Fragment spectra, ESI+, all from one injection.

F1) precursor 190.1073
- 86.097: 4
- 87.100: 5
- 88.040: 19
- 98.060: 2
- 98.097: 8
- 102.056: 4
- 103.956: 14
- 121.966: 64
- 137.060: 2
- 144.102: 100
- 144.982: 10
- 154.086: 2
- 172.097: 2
Ion formula C8H16NO4+; adduct and structure open. Likely class: Carboxylic acids and derivatives. Eluted at 1.0 min.
Peak assignments: m/z 88.040 C3H6NO2+; m/z 98.097 C6H12N+; m/z 144.102 C7H14NO2+

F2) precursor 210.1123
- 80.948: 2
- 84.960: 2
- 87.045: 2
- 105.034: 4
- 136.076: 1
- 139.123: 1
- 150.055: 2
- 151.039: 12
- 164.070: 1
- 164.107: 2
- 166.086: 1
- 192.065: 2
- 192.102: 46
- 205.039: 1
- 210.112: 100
Ion formula C11H16NO3+; adduct and structure open. Eluted at 1.0 min.
Peak assignments: m/z 87.045 C4H7O2+; m/z 105.034 C7H5O+; m/z 150.055 C8H8NO2+; m/z 151.039 C8H7O3+; m/z 192.102 C11H14NO2+; m/z 210.112 precursor

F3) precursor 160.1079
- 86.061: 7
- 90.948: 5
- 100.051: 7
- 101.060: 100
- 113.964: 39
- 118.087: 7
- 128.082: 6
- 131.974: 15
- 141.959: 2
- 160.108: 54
Ion C6H14N3O2+, likely [M+H]+ of C6H13N3O2; structure open. Likely class: Carboxylic acids and derivatives. Eluted at 1.0 min.
Peak assignments: m/z 86.061 C4H8NO+; m/z 100.051 C3H6N3O+; m/z 101.060 C5H9O2+; m/z 118.087 C5H12NO2+; m/z 128.082 C5H10N3O+; m/z 160.108 precursor
Ranked candidates for C6H13N3O2 [M+H]+: Guanidinobutyric acid methyl ester, COC(=O)CCCNC(=N)N (37%); delta-guanidinovaleric acid, N=C(N)NCCCCC(=O)O (7%); something else (56%)

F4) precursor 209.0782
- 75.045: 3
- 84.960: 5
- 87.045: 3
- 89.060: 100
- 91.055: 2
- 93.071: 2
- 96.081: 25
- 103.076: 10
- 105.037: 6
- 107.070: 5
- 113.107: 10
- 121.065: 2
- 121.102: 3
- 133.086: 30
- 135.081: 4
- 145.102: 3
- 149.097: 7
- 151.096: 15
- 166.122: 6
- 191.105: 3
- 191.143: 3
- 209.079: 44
Ion formula C9H14NaO4+; adduct and structure open. This ion alone may not settle the call. Eluted at 2.3 min.
Peak assignments: m/z 89.060 C4H9O2+; m/z 103.076 C5H11O2+; m/z 107.070 C4H11O3+; m/z 133.086 C6H13O3+; m/z 209.079 precursor

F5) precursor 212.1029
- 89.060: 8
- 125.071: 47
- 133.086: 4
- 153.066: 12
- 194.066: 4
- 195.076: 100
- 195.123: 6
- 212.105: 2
Ion C9H14N3O3+, likely [M+H]+ of C9H13N3O3; structure open. Likely class: Carboxylic acids and derivatives. Eluted at 1.0 min.
Peak assignments: m/z 89.060 C4H9O2+; m/z 125.071 C6H9N2O+; m/z 153.066 C7H9N2O2+; m/z 195.076 C9H11N2O3+; m/z 212.105 precursor
Ranked candidates for C9H13N3O3 [M+H]+: NC(=O)CC1NC(=O)C2CCCN2C1=O (in silico) (21%); something else (79%)

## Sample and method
Acquired on: Q Exactive
Study design: Dissolved organic matter was collected from seawater at reef and nearshore sites around Aruba to profile its chemistry by untargeted mass spectrometry. Reef and nearshore site types are compared, with extraction and analysis blanks included.
Sample: method: C18 reverse phase, Q Exactive; run type: blank
Data set: DOM samples from Aruba 2019
